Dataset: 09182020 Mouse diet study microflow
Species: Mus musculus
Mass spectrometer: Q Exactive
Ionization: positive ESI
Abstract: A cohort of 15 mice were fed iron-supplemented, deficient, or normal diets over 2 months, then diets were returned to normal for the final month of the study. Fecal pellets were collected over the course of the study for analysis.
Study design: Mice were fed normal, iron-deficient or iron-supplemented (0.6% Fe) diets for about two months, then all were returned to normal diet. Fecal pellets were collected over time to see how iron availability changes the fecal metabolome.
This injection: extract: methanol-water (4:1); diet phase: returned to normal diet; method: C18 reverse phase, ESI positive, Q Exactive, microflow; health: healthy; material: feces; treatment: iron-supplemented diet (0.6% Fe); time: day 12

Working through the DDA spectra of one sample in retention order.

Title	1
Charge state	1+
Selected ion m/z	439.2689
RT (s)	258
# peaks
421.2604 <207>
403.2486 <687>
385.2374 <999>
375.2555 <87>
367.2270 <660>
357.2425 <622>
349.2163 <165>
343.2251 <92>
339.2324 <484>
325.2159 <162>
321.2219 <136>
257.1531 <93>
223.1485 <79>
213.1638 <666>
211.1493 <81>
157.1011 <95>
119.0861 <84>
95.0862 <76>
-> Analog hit: 3a-7,12-diketo-cholanic-acid | CC(CCC(=O)O)C1CCC2C3C(=O)CC4CC(O)CCC4(C)C3CC(=O)C12C | [M+H]+ | delta +34.0055 | +H2O2. Ion C24H39O7+, neutral C24H38O7. Treat the relationship as a lead only.
Peaks: m/z 95.0862 C7H11+; m/z 119.0861 C9H11+; m/z 157.1011 C12H13+; m/z 211.1493 C16H19+; m/z 223.1485 C17H19+; m/z 339.2324 C23H31O2+; m/z 357.2425 C23H33O3+ loss of CH6O4; m/z 367.2270 C24H31O3+ loss of H8O4; m/z 385.2374 C24H33O4+ loss of 3 H2O; m/z 403.2486 C24H35O5+ loss of 2 H2O; m/z 421.2604 C24H37O6+ loss of H2O

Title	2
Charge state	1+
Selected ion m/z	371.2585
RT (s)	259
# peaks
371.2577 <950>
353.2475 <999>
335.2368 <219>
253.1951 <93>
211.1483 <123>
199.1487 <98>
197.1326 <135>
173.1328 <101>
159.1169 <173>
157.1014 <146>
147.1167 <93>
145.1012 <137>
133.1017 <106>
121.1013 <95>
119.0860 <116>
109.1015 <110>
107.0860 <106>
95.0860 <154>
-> The ion is C24H35O3+.
Peaks: m/z 95.0860 C7H11+; m/z 107.0860 C8H11+; m/z 109.1015 C8H13+; m/z 119.0860 C9H11+; m/z 133.1017 C10H13+; m/z 145.1012 C11H13+; m/z 147.1167 C11H15+; m/z 157.1014 C12H13+; m/z 159.1169 C12H15+; m/z 173.1328 C13H17+; m/z 197.1326 C15H17+; m/z 199.1487 C15H19+; m/z 211.1483 C16H19+; m/z 253.1951 C19H25+; m/z 353.2475 C24H33O2+ loss of H2O; m/z 371.2577 C24H35O3+ precursor

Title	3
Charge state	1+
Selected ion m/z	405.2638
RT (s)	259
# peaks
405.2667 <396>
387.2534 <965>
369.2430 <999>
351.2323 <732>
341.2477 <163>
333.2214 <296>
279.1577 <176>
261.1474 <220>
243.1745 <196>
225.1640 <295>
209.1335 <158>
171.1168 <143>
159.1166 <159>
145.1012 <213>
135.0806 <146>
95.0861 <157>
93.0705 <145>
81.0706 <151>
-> The ion is C24H37O5+.
Peaks: m/z 81.0706 C6H9+; m/z 93.0705 C7H9+; m/z 95.0861 C7H11+; m/z 135.0806 C9H11O+; m/z 145.1012 C11H13+; m/z 159.1166 C12H15+; m/z 171.1168 C13H15+; m/z 209.1335 C16H17+; m/z 225.1640 C17H21+; m/z 243.1745 C17H23O+; m/z 333.2214 C24H29O+ loss of H8O4; m/z 341.2477 C23H33O2+ loss of CH2O2 + H2O; m/z 351.2323 C24H31O2+ loss of 3 H2O; m/z 369.2430 C24H33O3+ loss of 2 H2O; m/z 387.2534 C24H35O4+ loss of H2O; m/z 405.2667 C24H37O5+ precursor

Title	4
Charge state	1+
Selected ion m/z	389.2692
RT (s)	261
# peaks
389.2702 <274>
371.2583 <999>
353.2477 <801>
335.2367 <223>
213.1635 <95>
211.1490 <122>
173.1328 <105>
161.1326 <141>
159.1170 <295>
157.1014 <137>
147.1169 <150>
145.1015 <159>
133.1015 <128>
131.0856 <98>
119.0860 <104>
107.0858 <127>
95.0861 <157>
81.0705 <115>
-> The ion is C24H37O4+.
Peaks: m/z 81.0705 C6H9+; m/z 95.0861 C7H11+; m/z 107.0858 C8H11+; m/z 119.0860 C9H11+; m/z 131.0856 C10H11+; m/z 133.1015 C10H13+; m/z 145.1015 C11H13+; m/z 147.1169 C11H15+; m/z 157.1014 C12H13+; m/z 159.1170 C12H15+; m/z 161.1326 C12H17+; m/z 173.1328 C13H17+; m/z 211.1490 C16H19+; m/z 213.1635 C16H21+; m/z 353.2477 C24H33O2+ loss of 2 H2O; m/z 371.2583 C24H35O3+ loss of H2O; m/z 389.2702 C24H37O4+ precursor

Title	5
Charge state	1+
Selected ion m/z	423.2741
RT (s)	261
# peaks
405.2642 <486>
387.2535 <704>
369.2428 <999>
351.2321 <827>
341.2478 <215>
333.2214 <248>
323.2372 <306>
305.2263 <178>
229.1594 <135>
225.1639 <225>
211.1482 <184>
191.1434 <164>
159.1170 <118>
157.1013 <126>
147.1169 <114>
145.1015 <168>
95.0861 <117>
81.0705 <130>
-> Level 3: related to the [M+H]+ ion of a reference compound, CCC(CO)OC(=O)CCC(C)C1CCC2C3C(=O)CC4CC(O)CCC4(C)C3CC(=O)C12C, with -C4H6 (-54.0470 Da). Ion C24H39O6+, neutral C24H38O6. The formula is firmer than the structure.
Peaks: m/z 95.0861 C7H11+; m/z 145.1015 C11H13+; m/z 147.1169 C11H15+; m/z 157.1013 C12H13+; m/z 159.1170 C12H15+; m/z 211.1482 C16H19+; m/z 229.1594 C16H21O+; m/z 305.2263 C23H29+; m/z 323.2372 C23H31O+; m/z 333.2214 C24H29O+ loss of H10O5; m/z 341.2478 C23H33O2+ loss of CH6O4; m/z 351.2321 C24H31O2+ loss of H8O4; m/z 369.2428 C24H33O3+ loss of 3 H2O; m/z 387.2535 C24H35O4+ loss of 2 H2O; m/z 405.2642 C24H37O5+ loss of H2O

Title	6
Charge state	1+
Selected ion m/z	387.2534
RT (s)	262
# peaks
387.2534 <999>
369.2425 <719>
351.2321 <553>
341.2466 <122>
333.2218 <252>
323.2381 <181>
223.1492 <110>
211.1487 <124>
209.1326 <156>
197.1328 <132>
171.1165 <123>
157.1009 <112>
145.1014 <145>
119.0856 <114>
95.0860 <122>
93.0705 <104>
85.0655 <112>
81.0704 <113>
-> The ion is C24H35O4+.
Peaks: m/z 81.0704 C6H9+; m/z 85.0655 C5H9O+; m/z 93.0705 C7H9+; m/z 95.0860 C7H11+; m/z 119.0856 C9H11+; m/z 145.1014 C11H13+; m/z 157.1009 C12H13+; m/z 171.1165 C13H15+; m/z 197.1328 C15H17+; m/z 209.1326 C16H17+; m/z 211.1487 C16H19+; m/z 223.1492 C17H19+; m/z 323.2381 C23H31O+ loss of CH2O2 + H2O; m/z 333.2218 C24H29O+ loss of 3 H2O; m/z 351.2321 C24H31O2+ loss of 2 H2O; m/z 369.2425 C24H33O3+ loss of H2O; m/z 387.2534 C24H35O4+ precursor

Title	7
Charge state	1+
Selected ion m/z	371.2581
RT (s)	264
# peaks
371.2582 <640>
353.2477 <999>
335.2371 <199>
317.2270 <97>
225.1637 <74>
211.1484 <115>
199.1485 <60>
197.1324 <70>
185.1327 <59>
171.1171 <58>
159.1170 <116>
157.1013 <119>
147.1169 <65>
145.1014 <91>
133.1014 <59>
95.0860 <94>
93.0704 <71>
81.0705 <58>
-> The ion is C24H35O3+.
Peaks: m/z 81.0705 C6H9+; m/z 93.0704 C7H9+; m/z 95.0860 C7H11+; m/z 133.1014 C10H13+; m/z 145.1014 C11H13+; m/z 147.1169 C11H15+; m/z 157.1013 C12H13+; m/z 159.1170 C12H15+; m/z 171.1171 C13H15+; m/z 185.1327 C14H17+; m/z 197.1324 C15H17+; m/z 199.1485 C15H19+; m/z 211.1484 C16H19+; m/z 225.1637 C17H21+; m/z 317.2270 C24H29+ loss of 3 H2O; m/z 335.2371 C24H31O+ loss of 2 H2O; m/z 353.2477 C24H33O2+ loss of H2O; m/z 371.2582 C24H35O3+ precursor

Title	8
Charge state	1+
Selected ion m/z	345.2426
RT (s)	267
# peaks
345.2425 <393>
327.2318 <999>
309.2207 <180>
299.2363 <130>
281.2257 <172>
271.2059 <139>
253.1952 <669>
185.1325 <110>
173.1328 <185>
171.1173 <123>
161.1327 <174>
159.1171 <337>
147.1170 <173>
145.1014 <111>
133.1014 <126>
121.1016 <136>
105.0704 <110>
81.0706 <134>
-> Level 3: related to the [M+H-H2O]+ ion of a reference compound, CC1(C(=O)O)CCCC2(C)C1CCC13CC(CCC21)C1(CO)OC31, with +C2H4 (+28.0313 Da). Ion formula C22H33O3+. The link is tentative.
Peaks: m/z 81.0706 C6H9+; m/z 105.0704 C8H9+; m/z 133.1014 C10H13+; m/z 145.1014 C11H13+; m/z 147.1170 C11H15+; m/z 159.1171 C12H15+; m/z 161.1327 C12H17+; m/z 171.1173 C13H15+; m/z 173.1328 C13H17+; m/z 185.1325 C14H17+; m/z 253.1952 C19H25+ loss of C3H8O3; m/z 271.2059 C19H27O+ loss of C3H6O2; m/z 327.2318 C22H31O2+ loss of H2O; m/z 345.2425 C22H33O3+ precursor
